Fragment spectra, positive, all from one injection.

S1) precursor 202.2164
mz[57.071] = 1000 "C4H9+"; mz[71.086] = 648 "C5H11+"; mz[202.216] = 555 "C12H28NO+ precursor"; mz[85.102] = 249 "C6H13+"; mz[129.149] = 36; mz[60.031] = 33; mz[122.867] = 31
Which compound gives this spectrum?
Ion formula C12H28NO+; adduct and structure open. Confidence 1.00. tR 4.2 min.

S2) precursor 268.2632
mz[268.263] = 1000 "C17H34NO+ precursor"; mz[100.076] = 370 "C5H10NO+"; mz[86.061] = 132 "C4H8NO+"; mz[223.158] = 68; mz[57.070] = 68 "C4H9+"; mz[58.065] = 40 "C3H8N+"; mz[70.066] = 36 "C4H8N+"; mz[71.086] = 30 "C5H11+"; mz[220.822] = 29; mz[207.808] = 28; mz[57.936] = 25
What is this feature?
Ion formula C17H34NO+; adduct and structure open. Confidence 1.00. tR 4.2 min.

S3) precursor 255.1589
mz[195.138] = 1000 "C12H19O2+ (loss of C2H4O2)"; mz[109.101] = 253 "C8H13+"; mz[139.075] = 207 "C8H11O2+"; mz[151.148] = 203 "C11H19+"; mz[57.071] = 190 "C4H9+"; mz[149.132] = 149 "C11H17+"; mz[167.142] = 136; mz[137.096] = 95 "C9H13O+"; mz[125.096] = 90 "C8H13O+"; mz[95.085] = 83 "C7H11+"; mz[111.081] = 73 "C7H11O+"; mz[223.166] = 69; mz[83.086] = 65 "C6H11+"; mz[191.142] = 63
Best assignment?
Ion C14H23O4+, likely [M+H]+ of C14H22O4; structure open. Confidence 0.90. tR 4.1 min.

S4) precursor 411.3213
mz[182.190] = 1000 "C12H24N+"; mz[200.128] = 587 "C10H18NO3+"; mz[411.322] = 432 "C23H43N2O4+ precursor"; mz[381.312] = 415 "C22H41N2O3+ (loss of CH2O)"; mz[98.060] = 171 "C5H8NO+"; mz[72.081] = 130 "C4H10N+"; mz[144.066] = 99 "C6H10NO3+"; mz[182.117] = 91 "C10H16NO2+"; mz[136.111] = 87 "C9H14N+"; mz[363.299] = 63; mz[164.107] = 50 "C10H14NO+"; mz[154.123] = 47 "C9H16NO+"; mz[56.050] = 45 "C3H6N+"; mz[219.815] = 40
Which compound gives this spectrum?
Ion formula C23H43N2O4+; adduct and structure open. Confidence 0.97. tR 4.2 min.

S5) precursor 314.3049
mz[296.294] = 1000 "C19H38NO+ (loss of H2O)"; mz[314.305] = 298 "C19H40NO2+ precursor"; mz[100.076] = 238 "C5H10NO+"; mz[86.060] = 138 "C4H8NO+"; mz[57.071] = 48 "C4H9+"; mz[118.086] = 39; mz[58.066] = 38; mz[71.086] = 24
Which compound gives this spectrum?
Ion C19H40NO2+, likely [M+H]+ of C19H39NO2; structure open. Confidence 0.88. tR 4.7 min.

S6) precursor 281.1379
mz[135.080] = 1000 "C9H11O+"; mz[107.086] = 734 "C8H11+"; mz[69.034] = 588 "C4H5O+"; mz[57.034] = 253 "C3H5O+"; mz[85.029] = 213 "C4H5O2+"; mz[61.029] = 192 "C2H5O2+"; mz[83.050] = 174 "C5H7O+"; mz[91.039] = 121 "C3H7O3+"; mz[111.044] = 110 "C6H7O2+"; mz[266.999] = 103; mz[129.054] = 94 "C6H9O3+"; mz[81.034] = 78 "C5H5O+"; mz[55.055] = 67 "C4H7+"; mz[119.086] = 61 "C9H11+"
Annotation?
Ion formula C15H21O5+; adduct and structure open. Confidence 1.00. tR 4.9 min.
Candidates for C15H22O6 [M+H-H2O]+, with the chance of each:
  27% Cc1ccc(C2OC(CO)C(O)C(C(O)CO)O2)cc1C
  9% Cc1ccc(C2OCC(O)C(C(O)C(O)CO)O2)cc1C
  7% Cc1ccc(C2OCC(O)C(C(O)C(O)CO)O2)c(C)c1
  57% something else

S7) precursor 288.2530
mz[106.087] = 1000 "C4H12NO2+"; mz[88.076] = 681 "C4H10NO+"; mz[227.201] = 187 "C14H27O2+ (loss of C2H7NO)"; mz[70.066] = 130 "C4H8N+"; mz[57.071] = 58 "C4H9+"; mz[222.767] = 47; mz[71.086] = 38 "C5H11+"; mz[95.086] = 30 "C7H11+"; mz[85.102] = 28 "C6H13+"; mz[270.242] = 27
What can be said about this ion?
Lauryl diethanolamide, C16H33NO3, [M+H]+, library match (level 2). SMILES CCCCCCCCCCCC(=O)N(CCO)CCO The spectrum does not place double bonds or branches. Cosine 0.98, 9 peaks. tR 4.9 min.

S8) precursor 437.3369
mz[437.336] = 1000 "C25H45N2O4+ precursor"; mz[238.216] = 501 "C15H28NO+"; mz[164.107] = 497 "C10H14NO+"; mz[237.159] = 479 "C13H21N2O2+"; mz[136.112] = 228 "C9H14N+"; mz[182.117] = 214 "C10H16NO2+"; mz[98.060] = 129 "C5H8NO+"; mz[419.326] = 93 "C25H43N2O3+ (loss of H2O)"; mz[81.070] = 81 "C6H9+"; mz[56.050] = 54 "C3H6N+"; mz[222.149] = 49 "C13H20NO2+"; mz[83.049] = 43 "C5H7O+"; mz[206.117] = 36 "C12H16NO2+"; mz[149.097] = 35 "C10H13O+"
Annotation?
Ion C25H45N2O4+, likely [M+H]+ of C25H44N2O4; structure open. Confidence 0.71. tR 4.4 min.

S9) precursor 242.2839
mz[242.284] = 1000 "C16H36N+ precursor"; mz[57.071] = 993 "C4H9+"; mz[71.086] = 618 "C5H11+"; mz[85.102] = 383 "C6H13+"; mz[219.157] = 94; mz[69.070] = 36; mz[53.003] = 29; mz[97.101] = 20; mz[83.086] = 20
Best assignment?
Ion formula C16H36N+; adduct and structure open. Class: Organonitrogen compounds. Confidence 1.00. tR 4.9 min.

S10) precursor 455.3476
mz[455.347] = 1000 "C25H47N2O5+ precursor"; mz[164.107] = 511 "C10H14NO+"; mz[255.170] = 472 "C13H23N2O3+"; mz[256.227] = 211 "C15H30NO2+"; mz[200.128] = 135 "C10H18NO3+"; mz[136.112] = 126 "C9H14N+"; mz[182.117] = 104 "C10H16NO2+"; mz[74.061] = 66 "C3H8NO+"; mz[81.070] = 63 "C6H9+"; mz[98.060] = 60 "C5H8NO+"; mz[56.050] = 51 "C3H6N+"; mz[138.128] = 48 "C9H16N+"; mz[240.161] = 32; mz[338.269] = 26 "C20H36NO3+"
What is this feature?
Ion formula C25H47N2O5+; adduct and structure open. Confidence 0.98. tR 3.9 min.

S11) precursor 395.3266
mz[395.326] = 1000 "C23H43N2O3+ precursor"; mz[195.149] = 379 "C11H19N2O+"; mz[196.206] = 330 "C13H26N+"; mz[164.107] = 315 "C10H14NO+"; mz[98.060] = 199 "C5H8NO+"; mz[377.315] = 79 "C23H41N2O2+ (loss of H2O)"; mz[321.253] = 68; mz[136.112] = 44 "C9H14N+"; mz[306.244] = 38 "C19H32NO2+ (loss of C4H11NO)"; mz[56.050] = 30 "C3H6N+"; mz[180.138] = 28 "C11H18NO+"; mz[83.050] = 28 "C5H7O+"; mz[140.107] = 25 "C8H14NO+"; mz[138.128] = 23 "C9H16N+"
What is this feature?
Ion formula C23H43N2O3+; adduct and structure open. Confidence 0.98. tR 4.4 min.
Candidates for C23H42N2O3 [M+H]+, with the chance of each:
  12% CN1C(=O)C2(CC(C)(C)N(O)C(C)(C)C2)OC12CCCCCCCCCCC2 (in silico)
  88% something else

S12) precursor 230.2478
mz[57.071] = 1000 "C4H9+"; mz[71.086] = 750 "C5H11+"; mz[230.248] = 688 "C14H32NO+ precursor"; mz[85.102] = 384 "C6H13+"; mz[145.048] = 308; mz[144.044] = 206; mz[86.006] = 126; mz[105.070] = 72; mz[87.010] = 36; mz[69.070] = 34; mz[55.055] = 24; mz[172.111] = 23; mz[164.037] = 22; mz[223.836] = 22
Annotation?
Ion formula C14H32NO+; adduct and structure open. Confidence 1.00. tR 4.1 min.

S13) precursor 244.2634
mz[244.263] = 1000 "C15H34NO+ precursor"; mz[62.061] = 458 "C2H8NO+"; mz[57.071] = 293 "C4H9+"; mz[71.086] = 200 "C5H11+"; mz[85.102] = 111 "C6H13+"
What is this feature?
Ion C15H34NO+, likely [M+H]+ of C15H33NO; structure open. Confidence 0.99. tR 4.0 min.
Candidates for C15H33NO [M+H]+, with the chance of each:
  16% 2-(tridecan-2-ylamino)ethanol, CCCCCCCCCCCC(C)NCCO
  84% something else

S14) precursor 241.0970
mz[185.071] = 1000 "C11H9N2O+ (loss of C3H4O)"; mz[195.092] = 928 "C13H11N2+ (loss of CH2O2)"; mz[241.096] = 193 "C14H13N2O2+ precursor"; mz[223.162] = 116; mz[157.076] = 105 "C10H9N2+ (loss of C4H4O2)"; mz[178.950] = 99; mz[213.065] = 82 "C12H9N2O2+ (loss of C2H4)"; mz[115.151] = 55; mz[91.949] = 54
Which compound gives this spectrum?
Ion C14H13N2O2+, likely [M+H]+ of C14H12N2O2; structure open. Confidence 0.89. tR 4.2 min.
Candidates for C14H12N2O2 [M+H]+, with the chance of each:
  20% CCOC(=O)c1cc2c(cn1)[nH]c1ccccc12
  10% CC(O)C(=O)c1nccc2c1[nH]c1ccccc12 (in silico)
  70% something else

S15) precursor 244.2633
mz[57.071] = 1000 "C4H9+"; mz[71.086] = 688 "C5H11+"; mz[244.263] = 589 "C15H34NO+ precursor"; mz[85.102] = 392 "C6H13+"; mz[58.066] = 56 "C3H8N+"; mz[69.070] = 51 "C5H9+"; mz[51.959] = 37; mz[69.079] = 36; mz[101.018] = 35; mz[119.110] = 32
What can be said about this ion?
Ion formula C15H34NO+; adduct and structure open. Confidence 1.00. tR 4.9 min.

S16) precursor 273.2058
mz[57.034] = 1000 "C3H5O+"; mz[117.055] = 924 "C5H9O3+"; mz[61.029] = 218 "C2H5O2+"; mz[74.097] = 171; mz[57.071] = 70 "C4H9+"; mz[83.086] = 64 "C6H11+"; mz[71.086] = 55 "C5H11+"; mz[221.799] = 53; mz[69.070] = 50 "C5H9+"; mz[106.984] = 46; mz[131.835] = 44; mz[94.906] = 40
Best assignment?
Ion C15H29O4+, likely [M+H]+ of C15H28O4; structure open. Confidence 0.93. tR 4.5 min.
Candidates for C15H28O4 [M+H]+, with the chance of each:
  43% (2-nonyl-1,3-dioxolan-4-yl)methyl acetate, CCCCCCCCCC1OCC(COC(C)=O)O1
  57% something else

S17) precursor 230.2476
mz[57.071] = 1000 "C4H9+"; mz[71.086] = 708 "C5H11+"; mz[230.248] = 659 "C14H32NO+ precursor"; mz[85.102] = 383 "C6H13+"; mz[69.070] = 31
What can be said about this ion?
Ion formula C14H32NO+; adduct and structure open. Confidence 1.00. tR 4.7 min.

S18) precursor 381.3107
mz[381.310] = 1000 "C22H41N2O3+ precursor"; mz[182.190] = 673 "C12H24N+"; mz[98.060] = 323 "C5H8NO+"; mz[181.133] = 271 "C10H17N2O+"; mz[164.107] = 204 "C10H14NO+"; mz[200.128] = 127 "C10H18NO3+"; mz[363.300] = 86 "C22H39N2O2+ (loss of H2O)"; mz[136.112] = 85 "C9H14N+"; mz[182.118] = 60 "C10H16NO2+"; mz[154.123] = 56 "C9H16NO+"; mz[83.050] = 56 "C5H7O+"; mz[72.081] = 44 "C4H10N+"; mz[56.050] = 43 "C3H6N+"; mz[126.055] = 35 "C6H8NO2+"
What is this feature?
Ion C22H41N2O3+, likely [M+H]+ of C22H40N2O3; structure open. Confidence 0.87. tR 4.3 min.
Candidates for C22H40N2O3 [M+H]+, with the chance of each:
  29% CC1(C)CC2(CC(C)(C)N1O)OC1(CCCCCCCCCCC1)NC2=O
  4% CC1(C)CC2(CC(C)(CO)N1)OC1(CCCCCCCCCCC1)NC2=O (in silico)
  67% something else

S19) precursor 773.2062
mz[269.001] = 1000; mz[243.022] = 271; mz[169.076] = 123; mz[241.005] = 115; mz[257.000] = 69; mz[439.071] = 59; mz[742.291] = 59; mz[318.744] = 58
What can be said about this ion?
No confident match or formula. tR 4.3 min.

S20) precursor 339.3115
mz[70.066] = 1000 "C4H8N+"; mz[112.087] = 198 "C5H10N3+"; mz[303.323] = 38; mz[124.003] = 24
Annotation?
Ion C19H39N4O+, likely [M+H]+ of C19H38N4O; structure open. Confidence 0.90. tR 4.1 min.

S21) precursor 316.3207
mz[316.321] = 1000 "C19H42NO2+ precursor"; mz[106.086] = 407; mz[88.076] = 237; mz[57.071] = 117 "C4H9+"; mz[70.066] = 88; mz[71.086] = 86 "C5H11+"; mz[85.102] = 48 "C6H13+"; mz[298.310] = 16; mz[79.078] = 10
What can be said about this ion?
Ion formula C19H42NO2+; adduct and structure open. Confidence 1.00. tR 4.5 min.

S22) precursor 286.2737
mz[268.263] = 1000 "C17H34NO+ (loss of H2O)"; mz[286.274] = 348 "C17H36NO2+ precursor"; mz[100.076] = 234 "C5H10NO+"; mz[86.060] = 162 "C4H8NO+"; mz[57.071] = 49 "C4H9+"; mz[71.086] = 39; mz[118.087] = 35; mz[58.065] = 24; mz[70.065] = 24
What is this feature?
Ion C17H36NO2+, likely [M+H]+ of C17H35NO2; structure open. Confidence 0.90. tR 4.2 min.

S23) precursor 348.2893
mz[148.075] = 1000 "C9H10NO+"; mz[330.278] = 752; mz[348.289] = 579 "C22H38NO2+ precursor"; mz[134.060] = 470 "C8H8NO+"; mz[57.070] = 114 "C4H9+"; mz[223.164] = 98; mz[71.086] = 59 "C5H11+"; mz[107.049] = 53 "C7H7O+"; mz[226.253] = 47 "C15H32N+"; mz[135.043] = 39; mz[240.254] = 38; mz[225.039] = 37; mz[212.871] = 36; mz[74.097] = 33
What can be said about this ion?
Ion formula C22H38NO2+; adduct and structure open. Class: Organooxygen compounds. Confidence 1.00. tR 4.8 min.

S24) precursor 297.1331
mz[133.065] = 1000 "C9H9O+"; mz[283.030] = 154; mz[266.998] = 51; mz[91.058] = 45; mz[69.034] = 37; mz[281.051] = 28; mz[73.047] = 27; mz[107.086] = 26; mz[151.076] = 23; mz[223.181] = 22
Identity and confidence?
Ion C15H21O6+, likely [M+H]+ of C15H20O6; structure open. Class: Benzene and substituted derivatives. Confidence 0.94. tR 4.8 min.

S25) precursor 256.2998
mz[256.299] = 1000 "C17H38N+ precursor"; mz[71.086] = 261 "C5H11+"; mz[144.175] = 212 "C9H22N+"; mz[57.071] = 207 "C4H9+"; mz[69.070] = 57 "C5H9+"; mz[223.155] = 45; mz[55.055] = 38 "C4H7+"; mz[83.086] = 33 "C6H11+"; mz[95.085] = 28; mz[97.101] = 25 "C7H13+"; mz[79.018] = 20; mz[115.844] = 19; mz[67.055] = 19
What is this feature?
Ion formula C17H38N+; adduct and structure open. Confidence 1.00. tR 4.0 min.

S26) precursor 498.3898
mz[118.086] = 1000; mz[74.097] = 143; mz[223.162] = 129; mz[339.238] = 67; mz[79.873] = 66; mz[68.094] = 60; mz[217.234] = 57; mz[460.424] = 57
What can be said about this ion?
Not annotated. tR 4.3 min.

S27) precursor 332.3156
mz[332.315] = 1000 "C19H42NO3+ precursor"; mz[88.076] = 507 "C4H10NO+"; mz[270.279] = 386 "C17H36NO+ (loss of C2H6O2)"; mz[150.113] = 125 "C6H16NO3+"; mz[57.070] = 106 "C4H9+"; mz[71.086] = 100 "C5H11+"; mz[70.066] = 98 "C4H8N+"; mz[204.110] = 97; mz[223.144] = 80; mz[85.102] = 61 "C6H13+"; mz[284.232] = 47; mz[314.306] = 47 "C19H40NO2+ (loss of H2O)"; mz[125.054] = 41; mz[63.088] = 40
Best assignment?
Ion formula C19H42NO3+; adduct and structure open. Class: Organonitrogen compounds. Confidence 0.99. tR 4.0 min.

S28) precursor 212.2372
mz[69.070] = 1000 "C5H9+"; mz[212.237] = 799 "C14H30N+ precursor"; mz[83.086] = 540 "C6H11+"; mz[55.055] = 527 "C4H7+"; mz[97.102] = 303 "C7H13+"; mz[57.071] = 208 "C4H9+"; mz[71.086] = 104 "C5H11+"; mz[111.117] = 54 "C8H15+"; mz[85.102] = 30
What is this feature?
Ion formula C14H30N+; adduct and structure open. Confidence 1.00. tR 4.1 min.

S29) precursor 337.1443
mz[169.076] = 1000 "C11H9N2+"; mz[337.144] = 340 "C22H17N4+ precursor"; mz[208.087] = 218 "C13H10N3+"; mz[220.087] = 210 "C14H10N3+"; mz[130.065] = 195 "C9H8N+"; mz[181.076] = 172 "C12H9N2+"; mz[320.118] = 54 "C22H14N3+ (loss of NH3)"; mz[207.079] = 54; mz[310.133] = 50 "C21H16N3+ (loss of HCN)"; mz[308.118] = 35; mz[195.091] = 35; mz[221.095] = 27
Annotation?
Ion formula C22H17N4+; adduct and structure open. Class: Harmala alkaloids. Confidence 1.00. tR 4.3 min.

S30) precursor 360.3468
mz[360.347] = 1000 "C21H46NO3+ precursor"; mz[298.310] = 535 "C19H40NO+ (loss of C2H6O2)"; mz[88.076] = 206 "C4H10NO+"; mz[102.091] = 125 "C5H12NO+"; mz[70.066] = 82 "C4H8N+"; mz[57.070] = 48 "C4H9+"; mz[100.945] = 45; mz[61.901] = 41
Best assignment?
Ion C21H46NO3+, likely [M+H]+ of C21H45NO3; structure open. Confidence 0.97. tR 4.7 min.
Candidates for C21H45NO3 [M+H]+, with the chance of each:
  22% CCCCCCCCCCCCCCCN(CCO)CCOCCO (in silico)
  78% something else

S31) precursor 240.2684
mz[69.070] = 1000 "C5H9+"; mz[240.268] = 972 "C16H34N+ precursor"; mz[83.086] = 681 "C6H11+"; mz[55.055] = 523 "C4H7+"; mz[97.102] = 333 "C7H13+"; mz[57.071] = 230 "C4H9+"; mz[71.086] = 123 "C5H11+"; mz[111.117] = 79 "C8H15+"; mz[85.102] = 67 "C6H13+"
Which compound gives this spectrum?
Ion formula C16H34N+; adduct and structure open. Confidence 1.00. tR 4.6 min.

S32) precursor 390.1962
mz[390.196] = 1000 "C27H24N3+ precursor"; mz[220.112] = 734 "C16H14N+"; mz[182.084] = 421 "C12H10N2+•"; mz[130.065] = 271 "C9H8N+"; mz[273.138] = 184 "C19H17N2+"; mz[171.092] = 156 "C11H11N2+"; mz[105.070] = 143 "C8H9+"; mz[269.107] = 137 "C19H13N2+"; mz[91.054] = 127 "C7H7+"; mz[220.013] = 125; mz[156.080] = 77 "C11H10N+"; mz[318.069] = 63; mz[223.148] = 62 "C17H19+"; mz[56.933] = 58
Annotation?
Ion formula C27H24N3+; adduct and structure open. Confidence 0.92. tR 4.0 min.

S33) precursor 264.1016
mz[170.060] = 1000 "C11H8NO+ (loss of C6H6O)"; mz[264.102] = 401 "C17H14NO2+ precursor"; mz[121.028] = 222 "C7H5O2+"; mz[246.090] = 144; mz[236.106] = 141 "C16H14NO+ (loss of CO)"; mz[219.173] = 124; mz[119.050] = 84 "C8H7O+"; mz[142.065] = 78 "C10H8N+"; mz[223.158] = 76; mz[165.922] = 35
Best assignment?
Ion C17H14NO2+, likely [M+H]+ of C17H13NO2; structure open. Confidence 0.94. tR 4.0 min.

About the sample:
Organism or sample type: Pseudomonas donghuensis
MS platform: Q Exactive HF
Strain: SVBP6
Genotype: wild type
Title: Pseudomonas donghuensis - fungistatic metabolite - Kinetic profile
